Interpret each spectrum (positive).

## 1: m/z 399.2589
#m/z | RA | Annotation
69.069 | 4 | C5H9+
81.070 | 12 | C6H9+
83.085 | 3 | 
87.044 | 17 | C4H7O2+
89.059 | 100 | C4H9O2+
99.080 | 52 | C6H11O+
107.070 | 10 | C4H11O3+
121.086 | 2 | 
129.054 | 2 | 
131.069 | 3 | 
133.086 | 29 | C6H13O3+
143.106 | 4 | 
151.096 | 2 | 
177.112 | 5 | C8H17O4+
187.132 | 4 | C10H19O3+
195.123 | 8 | C8H19O5+
363.235 | 2 | 
381.140 | 2 | 
-> Ion C18H39O9+, likely [M+H]+ of C18H38O9; structure open. RT = 428 s.
Chance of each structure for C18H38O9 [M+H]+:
CCC(CO)(COCCOCCOCCO)COCCOCCOCCO (in silico), p=0.08
CCC(COCCOCCO)(COCCOCCO)COCCOCCO, p=0.05
other, p=0.87

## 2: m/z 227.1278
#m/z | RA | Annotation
100.112 | 8 | 
107.085 | 9 | C8H11+
109.065 | 20 | C7H9O+
111.044 | 8 | C6H7O2+
121.101 | 62 | C9H13+
123.080 | 100 | C8H11O+
139.075 | 13 | C8H11O2+ (loss of C4H8O2)
139.112 | 11 | C9H15O+ (loss of C3H4O3)
141.091 | 6 | C8H13O2+ (loss of C4H6O2)
145.101 | 9 | C11H13+ (loss of CH6O4)
149.096 | 8 | C10H13O+ (loss of C2H6O3)
151.075 | 7 | C9H11O2+ (loss of C3H8O2)
163.112 | 28 | C11H15O+ (loss of CH2O2 + H2O)
167.107 | 34 | C10H15O2+ (loss of C2H4O2)
181.086 | 39 | C10H13O3+ (loss of C2H6O)
199.112 | 6 | 
209.116 | 11 | C12H17O3+ (loss of H2O)
227.126 | 7 | C12H19O4+ precursor
-> Ion C12H19O4+, likely [M+H]+ of C12H18O4; structure open. RT = 387 s

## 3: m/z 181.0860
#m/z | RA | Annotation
93.070 | 17 | C7H9+ (loss of C3H4O3)
97.064 | 5 | C6H9O+ (loss of C4H4O2)
107.085 | 12 | C8H11+ (loss of C2H2O3)
111.080 | 12 | C7H11O+ (loss of C3H2O2)
121.064 | 9 | C8H9O+ (loss of C2H4O2)
121.101 | 24 | 
123.044 | 20 | C7H7O2+ (loss of C3H6O)
123.080 | 24 | C8H11O+ (loss of C2H2O2)
135.080 | 33 | C9H11O+ (loss of CH2O2)
135.117 | 10 | 
137.096 | 6 | C9H13O+ (loss of CO2)
139.075 | 100 | C8H11O2+ (loss of C2H2O)
139.112 | 7 | 
145.101 | 6 | 
163.075 | 44 | C10H11O2+ (loss of H2O)
163.111 | 18 | 
166.077 | 8 | 
181.085 | 83 | C10H13O3+ precursor
-> The ion is C10H13O3+. RT = 438 s

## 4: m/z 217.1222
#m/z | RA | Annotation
133.101 | 5 | C10H13+ (loss of C4H4O2)
143.085 | 4 | C11H11+ (loss of C3H6O2)
147.044 | 4 | C9H7O2+ (loss of C5H10)
147.081 | 11 | C10H11O+ (loss of C4H6O)
157.101 | 3 | C12H13+ (loss of C2H4O2)
161.060 | 8 | C10H9O2+ (loss of C4H8)
161.096 | 14 | C11H13O+ (loss of C3H4O)
162.068 | 4 | 
171.080 | 3 | C12H11O+ (loss of C2H6O)
171.117 | 5 | C13H15+ (loss of CH2O2)
175.075 | 41 | C11H11O2+ (loss of C3H6)
175.112 | 5 | C12H15O+ (loss of C2H2O)
189.091 | 24 | C12H13O2+ (loss of C2H4)
189.127 | 7 | C13H17O+ (loss of CO)
199.074 | 3 | 
199.111 | 3 | C14H15O+ (loss of H2O)
207.102 | 3 | 
217.122 | 100 | C14H17O2+ precursor
-> The ion is C14H17O2+. RT = 402 s

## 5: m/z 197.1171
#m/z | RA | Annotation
93.070 | 5 | C7H9+
95.049 | 1 | C6H7O+
105.070 | 2 | C8H9+ (loss of C3H8O3)
107.085 | 20 | C8H11+ (loss of C3H6O3)
109.065 | 1 | C7H9O+ (loss of C4H8O2)
109.101 | 2 | C8H13+ (loss of C3H4O3)
113.059 | 1 | C6H9O2+ (loss of C5H8O)
119.085 | 3 | C9H11+ (loss of C2H6O3)
121.065 | 3 | C8H9O+ (loss of C3H8O2)
123.116 | 1 | C9H15+ (loss of C2H2O3)
133.101 | 22 | C10H13+ (loss of CH2O2 + H2O)
135.117 | 38 | C10H15+ (loss of CH2O3)
137.059 | 2 | C8H9O2+ (loss of C3H8O)
137.096 | 4 | C9H13O+ (loss of C2H4O2)
151.112 | 5 | C10H15O+ (loss of CH2O2)
161.096 | 23 | C11H13O+ (loss of 2 H2O)
179.106 | 100 | C11H15O2+ (loss of H2O)
197.117 | 73 | C11H17O3+ precursor
-> Level 2: Loliolide | C11H16O3 | [M+H]+ | CC1(C)CC(O)CC2(C)OC(=O)C=C12. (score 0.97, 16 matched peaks). RT = 409 s

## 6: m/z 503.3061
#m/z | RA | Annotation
73.065 | 1 | 
84.080 | 1 | 
86.096 | 1 | 
87.044 | 10 | C4H7O2+
89.059 | 100 | C4H9O2+
107.070 | 5 | C4H11O3+
130.086 | 2 | 
131.070 | 2 | C6H11O3+
133.086 | 42 | C6H13O3+
167.055 | 3 | 
177.112 | 3 | C8H17O4+
299.061 | 3 | 
344.976 | 1 | 
-> Neutral formula C22H46O12 ([M+H]+); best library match undecaethylene glycol, SMILES OCCOCCOCCOCCOCCOCCOCCOCCOCCOCCOCCO. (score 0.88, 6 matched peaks). RT = 391 s

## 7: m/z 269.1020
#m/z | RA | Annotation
133.101 | 3 | 
149.096 | 3 | 
151.075 | 5 | C9H11O2+
161.096 | 2 | 
165.091 | 6 | C10H13O2+
169.086 | 8 | C9H13O3+
177.091 | 4 | 
179.107 | 4 | C11H15O2+ (loss of C2H2O4)
181.086 | 4 | 
189.091 | 4 | C12H13O2+ (loss of CH4O4)
195.066 | 3 | 
195.102 | 2 | 
205.086 | 100 | C12H13O3+ (loss of CH2O2 + H2O)
207.101 | 7 | C12H15O3+ (loss of CH2O3)
223.094 | 3 | 
233.081 | 18 | C13H13O4+ (loss of 2 H2O)
251.091 | 13 | C13H15O5+ (loss of H2O)
269.098 | 6 | C13H17O6+ precursor
-> Ion C13H17O6+, likely [M+H]+ of C13H16O6; structure open. RT = 367 s

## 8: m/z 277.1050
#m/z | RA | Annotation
138.092 | 3 | 
157.101 | 1 | C12H13+
173.097 | 1 | C12H13O+
187.111 | 1 | 
189.089 | 14 | C10H14NaO2+ (loss of C3H4O3)
203.106 | 1 | C13H15O2+ (loss of H3NaO3)
207.099 | 1 | C10H16NaO3+ (loss of C3H2O2)
213.091 | 1 | 
213.127 | 1 | 
215.104 | 2 | C12H16NaO2+ (loss of CH2O3)
217.085 | 1 | C13H13O3+ (loss of H5NaO2)
217.122 | 1 | 
231.099 | 11 | C12H16NaO3+ (loss of CH2O2)
231.138 | 1 | 
235.169 | 1 | 
259.091 | 2 | 
259.133 | 1 | 
277.104 | 100 | C13H18NaO5+ precursor
-> The ion is C13H18NaO5+. RT = 382 s

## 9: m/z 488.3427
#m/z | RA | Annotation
73.029 | 7 | C3H5O2+
81.070 | 9 | C6H9+
86.097 | 5 | 
87.044 | 15 | C4H7O2+
89.059 | 100 | C4H9O2+
99.044 | 6 | C5H7O2+
99.080 | 40 | C6H11O+
103.039 | 3 | 
103.076 | 3 | 
107.070 | 9 | C4H11O3+
120.081 | 4 | 
127.076 | 10 | C7H11O2+
131.071 | 6 | C6H11O3+
133.086 | 92 | C6H13O3+
143.106 | 13 | C8H15O2+
151.096 | 14 | C6H15O4+
177.113 | 11 | C8H17O4+
195.123 | 5 | C8H19O5+
-> Ion C22H50NO10+, likely [M+NH4]+ of C22H46O10; structure open. RT = 458 s

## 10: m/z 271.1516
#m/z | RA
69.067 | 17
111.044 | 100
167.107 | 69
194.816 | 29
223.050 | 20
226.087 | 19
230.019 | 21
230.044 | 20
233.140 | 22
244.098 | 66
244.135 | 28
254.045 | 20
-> No annotation. RT = 384 s

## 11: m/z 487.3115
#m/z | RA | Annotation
69.070 | 2 | 
73.028 | 3 | 
81.070 | 7 | C6H9+
87.044 | 12 | C4H7O2+
89.059 | 100 | C4H9O2+
90.063 | 4 | 
99.080 | 32 | C6H11O+
100.083 | 2 | 
103.075 | 2 | 
107.070 | 7 | C4H11O3+
131.070 | 4 | 
133.086 | 66 | C6H13O3+
134.089 | 4 | 
143.107 | 4 | 
151.096 | 5 | C6H15O4+
177.112 | 6 | C8H17O4+
195.123 | 4 | C8H19O5+
239.148 | 2 | 
-> The ion is C22H47O11+. RT = 479 s

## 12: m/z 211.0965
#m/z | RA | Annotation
69.033 | 1 | 
85.064 | 1 | 
97.064 | 1 | 
99.080 | 2 | 
109.065 | 9 | C7H9O+
111.044 | 22 | C6H7O2+
123.080 | 15 | C8H11O+ (loss of C3H4O3)
127.075 | 18 | C7H11O2+ (loss of C4H4O2)
141.091 | 1 | 
151.075 | 18 | C9H11O2+ (loss of C2H4O2)
151.111 | 1 | 
153.054 | 2 | 
165.091 | 2 | 
169.086 | 100 | C9H13O3+ (loss of C2H2O)
193.086 | 4 | 
211.097 | 10 | C11H15O4+ precursor
-> Ion C11H15O4+, likely [M+H]+ of C11H14O4; structure open. RT = 372 s

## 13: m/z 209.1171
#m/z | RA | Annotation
93.069 | 3 | C7H9+
95.049 | 5 | C6H7O+
99.044 | 57 | C5H7O2+
107.085 | 8 | C8H11+
109.065 | 11 | C7H9O+
121.101 | 9 | C9H13+ (loss of C3H4O3)
123.080 | 32 | C8H11O+ (loss of C4H6O2)
125.096 | 4 | C8H13O+ (loss of C4H4O2)
135.080 | 6 | C9H11O+ (loss of C3H6O2)
139.112 | 8 | C9H15O+ (loss of C3H2O2)
145.101 | 11 | C11H13+ (loss of CH2O2 + H2O)
149.096 | 18 | C10H13O+ (loss of C2H4O2)
151.075 | 23 | C9H11O2+ (loss of C3H6O)
163.112 | 17 | C11H15O+ (loss of CH2O2)
167.106 | 13 | C10H15O2+ (loss of C2H2O)
181.122 | 11 | C11H17O2+ (loss of CO)
191.106 | 16 | C12H15O2+ (loss of H2O)
209.117 | 100 | C12H17O3+ precursor
-> The ion is C12H17O3+. RT = 455 s

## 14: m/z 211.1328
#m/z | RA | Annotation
69.070 | 2 | 
97.065 | 2 | 
107.085 | 6 | C8H11+
109.101 | 4 | 
113.060 | 2 | 
115.075 | 4 | C6H11O2+ (loss of C6H8O)
119.085 | 9 | C9H11+ (loss of C3H8O3)
121.101 | 4 | 
123.080 | 10 | C8H11O+ (loss of C4H8O2)
123.117 | 8 | C9H15+ (loss of C3H4O3)
133.101 | 3 | 
147.117 | 20 | C11H15+ (loss of CH2O2 + H2O)
151.112 | 100 | C10H15O+ (loss of C2H4O2)
165.127 | 8 | C11H17O+ (loss of CH2O2)
169.086 | 3 | 
175.112 | 10 | C12H15O+ (loss of 2 H2O)
193.122 | 12 | C12H17O2+ (loss of H2O)
211.132 | 4 | C12H19O3+ precursor
-> The ion is C12H19O3+. RT = 380 s

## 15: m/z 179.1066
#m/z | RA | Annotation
93.070 | 5 | C7H9+ (loss of C4H6O2)
95.085 | 3 | C7H11+ (loss of C4H4O2)
105.070 | 5 | C8H9+ (loss of C3H6O2)
107.085 | 10 | C8H11+ (loss of C3H4O2)
109.065 | 3 | C7H9O+ (loss of C4H6O)
109.101 | 3 | C8H13+ (loss of C3H2O2)
119.085 | 8 | C9H11+ (loss of C2H4O2)
121.065 | 7 | C8H9O+ (loss of C3H6O)
123.080 | 3 | C8H11O+ (loss of C3H4O)
123.117 | 3 | C9H15+ (loss of C2O2)
133.065 | 3 | C9H9O+ (loss of C2H6O)
133.101 | 31 | C10H13+ (loss of CH2O2)
137.059 | 4 | C8H9O2+ (loss of C3H6)
137.096 | 18 | C9H13O+ (loss of C2H2O)
151.076 | 4 | C9H11O2+ (loss of C2H4)
151.112 | 10 | C10H15O+ (loss of CO)
161.096 | 28 | C11H13O+ (loss of H2O)
179.106 | 100 | C11H15O2+ precursor
-> The ion is C11H15O2+. RT = 409 s

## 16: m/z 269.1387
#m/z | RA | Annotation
101.059 | 7 | C5H9O2+
111.043 | 7 | C6H7O2+
121.100 | 7 | C9H13+
123.080 | 24 | C8H11O+
125.060 | 17 | C7H9O2+
135.117 | 11 | C10H15+
147.080 | 7 | C10H11O+
149.095 | 7 | C10H13O+
159.116 | 7 | C12H15+
163.112 | 19 | C11H15O+
165.091 | 100 | C10H13O2+
187.111 | 26 | C13H15O+ (loss of CH6O4)
191.106 | 7 | C12H15O2+ (loss of C2H6O3)
205.122 | 18 | C13H17O2+ (loss of CH2O2 + H2O)
227.107 | 7 | 
233.116 | 7 | 
241.122 | 9 | 
269.137 | 41 | C14H21O5+ precursor
-> The ion is C14H21O5+. RT = 418 s

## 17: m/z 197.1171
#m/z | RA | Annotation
95.085 | 48 | C7H11+
107.085 | 18 | C8H11+ (loss of C3H6O3)
109.064 | 34 | C7H9O+ (loss of C4H8O2)
113.059 | 15 | C6H9O2+ (loss of C5H8O)
123.116 | 17 | C9H15+ (loss of C2H2O3)
133.101 | 27 | C10H13+ (loss of CH2O2 + H2O)
135.116 | 21 | C10H15+ (loss of CH2O3)
137.059 | 95 | C8H9O2+ (loss of C3H8O)
137.096 | 92 | C9H13O+ (loss of C2H4O2)
139.075 | 83 | C8H11O2+ (loss of C3H6O)
151.075 | 31 | C9H11O2+ (loss of C2H6O)
151.111 | 37 | C10H15O+ (loss of CH2O2)
155.106 | 23 | C9H15O2+ (loss of C2H2O)
161.096 | 45 | C11H13O+ (loss of 2 H2O)
169.100 | 20 | 
179.106 | 100 | C11H15O2+ (loss of H2O)
187.054 | 21 | 
197.117 | 76 | C11H17O3+ precursor
-> The ion is C11H17O3+. RT = 458 s

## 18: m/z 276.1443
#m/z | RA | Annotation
111.044 | 22 | C6H7O2+
111.080 | 31 | C7H11O+
113.060 | 4 | 
125.096 | 17 | C8H13O+
135.080 | 5 | C9H11O+
138.091 | 6 | 
139.039 | 6 | C7H7O3+
150.091 | 32 | C9H12NO+
153.091 | 36 | C9H13O2+
163.076 | 4 | 
171.101 | 100 | C9H15O3+
181.086 | 6 | C10H13O3+ (loss of C2H9NO3)
199.096 | 14 | C10H15O4+ (loss of C2H7NO2)
202.123 | 6 | 
230.117 | 8 | 
241.107 | 14 | C12H17O5+ (loss of H2O + NH3)
248.130 | 3 | 
258.112 | 16 | 
-> The ion is C12H22NO6+. RT = 443 s

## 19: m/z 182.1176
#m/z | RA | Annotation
55.054 | 2 | 
72.044 | 5 | C3H6NO+
83.085 | 24 | C6H11+ (loss of C4H5NO2)
100.039 | 100 | C4H6NO2+ (loss of C6H10)
182.117 | 50 | C10H16NO2+ precursor
-> Ion C10H16NO2+, likely [M+H]+ of C10H15NO2; structure open. RT = 384 s.
Chance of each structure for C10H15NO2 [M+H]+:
O=CC=CC(=O)NC1CCCCC1 (in silico), p=0.14
other, p=0.86

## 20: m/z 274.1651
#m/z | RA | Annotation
101.060 | 41 | C5H9O2+
109.065 | 17 | C7H9O+
111.044 | 54 | C6H7O2+
111.080 | 54 | C7H11O+
113.060 | 78 | C6H9O2+
147.117 | 16 | C11H15+
151.112 | 19 | C10H15O+
165.127 | 10 | C11H17O+
169.123 | 9 | C10H17O2+
175.112 | 26 | C12H15O+ (loss of CH9NO4)
183.102 | 7 | C10H15O3+ (loss of C3H9NO2)
183.137 | 7 | C11H19O2+ (loss of C2H5NO3)
193.122 | 100 | C12H17O2+ (loss of CH7NO3)
203.107 | 28 | C13H15O2+ (loss of H9NO3)
211.133 | 36 | C12H19O3+ (loss of CH5NO2)
221.117 | 97 | C13H17O3+ (loss of 2 H2O + NH3)
239.128 | 83 | C13H19O4+ (loss of H2O + NH3)
257.139 | 7 | 
-> The ion is C13H24NO5+. RT = 419 s

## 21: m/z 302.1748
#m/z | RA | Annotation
56.049 | 1 | 
74.060 | 9 | C3H8NO+
107.049 | 3 | 
133.064 | 1 | 
135.080 | 100 | C9H11O+
168.102 | 2 | 
241.123 | 3 | 
255.138 | 2 | 
267.138 | 15 | C18H19O2+ (loss of H2O + NH3)
302.175 | 20 | C18H24NO3+ precursor
-> The ion is C18H24NO3+. RT = 476 s

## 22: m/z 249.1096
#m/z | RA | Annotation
111.005 | 10 | C3H4NaO3+
122.072 | 1 | 
149.096 | 1 | 
161.094 | 92 | C9H14NaO+ (loss of C3H4O3)
175.111 | 1 | 
179.104 | 1 | 
187.110 | 2 | 
189.091 | 2 | 
189.127 | 2 | 
191.068 | 14 | C9H12NaO3+ (loss of C3H6O)
203.104 | 39 | C11H16NaO2+ (loss of CH2O2)
203.141 | 1 | 
231.099 | 16 | C12H16NaO3+ (loss of H2O)
231.138 | 1 | 
249.110 | 100 | C12H18NaO4+ precursor
-> Ion C12H18NaO4+, likely [M+Na]+ of C12H18O4; structure open. RT = 476 s

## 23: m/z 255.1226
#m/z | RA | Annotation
109.065 | 10 | C7H9O+
111.044 | 100 | C6H7O2+
121.101 | 12 | C9H13+
123.080 | 4 | C8H11O+
123.117 | 9 | C9H15+
127.075 | 4 | 
139.112 | 17 | C9H15O+
149.096 | 11 | C10H13O+
151.075 | 4 | 
167.106 | 33 | C10H15O2+ (loss of C3H4O3)
173.096 | 7 | C12H13O+ (loss of CH6O4)
177.091 | 5 | C11H13O2+ (loss of C2H6O3)
191.107 | 16 | C12H15O2+ (loss of CH2O2 + H2O)
195.101 | 19 | C11H15O3+ (loss of C2H4O2)
197.081 | 4 | C10H13O4+ (loss of C3H6O)
201.090 | 6 | C13H13O2+ (loss of 3 H2O)
209.117 | 6 | C12H17O3+ (loss of CH2O2)
219.101 | 8 | C13H15O3+ (loss of 2 H2O)
-> Ion C13H19O5+, likely [M+H]+ of C13H18O5; structure open. RT = 381 s.
Chance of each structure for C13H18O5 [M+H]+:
CC(=O)C(CC(=O)O)C1=C(O)CC(C)(C)CC1=O, p=0.13
other, p=0.87

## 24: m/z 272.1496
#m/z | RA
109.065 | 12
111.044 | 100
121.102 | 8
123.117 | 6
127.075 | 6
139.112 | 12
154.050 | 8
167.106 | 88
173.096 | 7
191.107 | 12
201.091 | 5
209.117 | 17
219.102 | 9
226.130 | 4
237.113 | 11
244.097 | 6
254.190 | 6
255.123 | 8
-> No annotation. RT = 382 s

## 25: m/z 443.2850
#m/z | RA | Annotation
69.070 | 4 | 
71.049 | 7 | C4H7O+
73.028 | 18 | C3H5O2+
81.070 | 32 | C6H9+
83.085 | 6 | C6H11+
87.044 | 23 | C4H7O2+
89.059 | 100 | C4H9O2+
99.080 | 57 | C6H11O+
107.070 | 9 | C4H11O3+
121.085 | 3 | 
122.071 | 3 | 
131.070 | 3 | 
133.086 | 39 | C6H13O3+
143.107 | 39 | C8H15O2+
151.096 | 3 | 
177.112 | 5 | C8H17O4+
187.132 | 9 | C10H19O3+
195.122 | 5 | C8H19O5+
-> Ion C20H43O10+, likely [M+H]+ of C20H42O10; structure open. Class: Organooxygen compounds. RT = 460 s.
Chance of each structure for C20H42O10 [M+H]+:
CCC(CO)(COCCOCCOCCO)COCCOCCOCCOCCO (in silico), p=0.08
CCC(COCCOCCO)(COCCOCCO)COCCOCCOCCO, p=0.07
CCC(O)COCCOCCOCCOCCOCCOCCOCCOCCO, p=0.04
OCCOCCOCCOCCOCCCCC(O)COCCOCCOCCO (in silico), p=0.03
other, p=0.78

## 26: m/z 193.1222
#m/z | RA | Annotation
85.064 | 20 | C5H9O+
95.085 | 8 | C7H11+ (loss of C5H6O2)
105.070 | 6 | C8H9+ (loss of C4H8O2)
107.085 | 13 | C8H11+ (loss of C4H6O2)
109.064 | 29 | C7H9O+ (loss of C5H8O)
109.101 | 5 | C8H13+ (loss of C4H4O2)
119.085 | 12 | C9H11+ (loss of C3H6O2)
123.080 | 5 | C8H11O+ (loss of C4H6O)
133.101 | 9 | C10H13+ (loss of C2H4O2)
135.080 | 100 | C9H11O+ (loss of C3H6O)
147.080 | 7 | C10H11O+ (loss of C2H6O)
147.117 | 34 | C11H15+ (loss of CH2O2)
151.075 | 6 | C9H11O2+ (loss of C3H6)
151.112 | 17 | C10H15O+ (loss of C2H2O)
157.101 | 14 | C12H13+ (loss of 2 H2O)
165.127 | 5 | C11H17O+ (loss of CO)
175.112 | 54 | C12H15O+ (loss of H2O)
193.122 | 42 | C12H17O2+ precursor
-> The ion is C12H17O2+. RT = 452 s

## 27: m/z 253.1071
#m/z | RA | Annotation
133.101 | 16 | C10H13+
137.096 | 16 | C9H13O+
151.075 | 24 | C9H11O2+
153.055 | 7 | C8H9O3+
155.034 | 25 | C7H7O4+ (loss of C6H10O)
161.096 | 34 | C11H13O+ (loss of C2H4O4)
163.112 | 15 | C11H15O+ (loss of C2H2O4)
165.091 | 100 | C10H13O2+ (loss of C3H4O3)
175.075 | 8 | C11H11O2+ (loss of C2H6O3)
179.107 | 25 | C11H15O2+ (loss of C2H2O3)
189.091 | 28 | C12H13O2+ (loss of CH2O2 + H2O)
193.086 | 9 | C11H13O3+ (loss of C2H4O2)
207.101 | 66 | C12H15O3+ (loss of CH2O2)
211.096 | 33 | C11H15O4+ (loss of C2H2O)
217.086 | 9 | C13H13O3+ (loss of 2 H2O)
225.112 | 16 | C12H17O4+ (loss of CO)
235.096 | 15 | C13H15O4+ (loss of H2O)
253.106 | 11 | C13H17O5+ precursor
-> The ion is C13H17O5+. RT = 399 s

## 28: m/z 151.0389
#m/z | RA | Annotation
53.038 | 1 | 
81.033 | 5 | C5H5O+ (loss of C3H2O2)
81.070 | 1 | 
95.049 | 1 | 
95.085 | 1 | 
105.070 | 1 | 
109.028 | 100 | C6H5O2+ (loss of C2H2O)
109.101 | 1 | 
123.044 | 1 | 
123.080 | 3 | 
123.117 | 3 | 
133.065 | 1 | 
136.052 | 3 | 
151.039 | 40 | C8H7O3+ precursor
-> The ion is C8H7O3+. RT = 396 s.
Chance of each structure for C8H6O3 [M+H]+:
6-oxohexa-2,4-diynyl acetate, CC(=O)OCC#CC#CC=O, p=0.14
5H-cyclopenta[b]pyran-2,4-dione, O=C1CC(=O)C2=C(C=CC2)O1, p=0.11
7-oxabicyclo[2.2.1]hepta-1,3,5-trien-2-yl acetate, CC(=O)Oc1cc2ccc1o2, p=0.03
other, p=0.72

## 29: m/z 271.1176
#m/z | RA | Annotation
133.101 | 7 | C10H13+
137.096 | 8 | C9H13O+
149.096 | 5 | C10H13O+
151.075 | 26 | C9H11O2+
155.034 | 9 | C7H7O4+
161.096 | 15 | C11H13O+
163.112 | 7 | C11H15O+
165.091 | 63 | C10H13O2+
179.107 | 13 | C11H15O2+ (loss of C2H4O4)
189.091 | 23 | C12H13O2+ (loss of CH6O4)
191.107 | 8 | C12H15O2+ (loss of CH4O4)
193.086 | 9 | C11H13O3+ (loss of C2H6O3)
207.102 | 100 | C12H15O3+ (loss of CH2O2 + H2O)
211.096 | 36 | C11H15O4+ (loss of C2H4O2)
217.086 | 12 | C13H13O3+ (loss of 3 H2O)
225.112 | 12 | C12H17O4+ (loss of CH2O2)
235.096 | 40 | C13H15O4+ (loss of 2 H2O)
253.107 | 55 | C13H17O5+ (loss of H2O)
-> Ion C13H19O6+, likely [M+H]+ of C13H18O6; structure open. RT = 396 s

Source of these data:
MS platform: LTQ Orbitrap Elite
Run details: run type: blank
Study: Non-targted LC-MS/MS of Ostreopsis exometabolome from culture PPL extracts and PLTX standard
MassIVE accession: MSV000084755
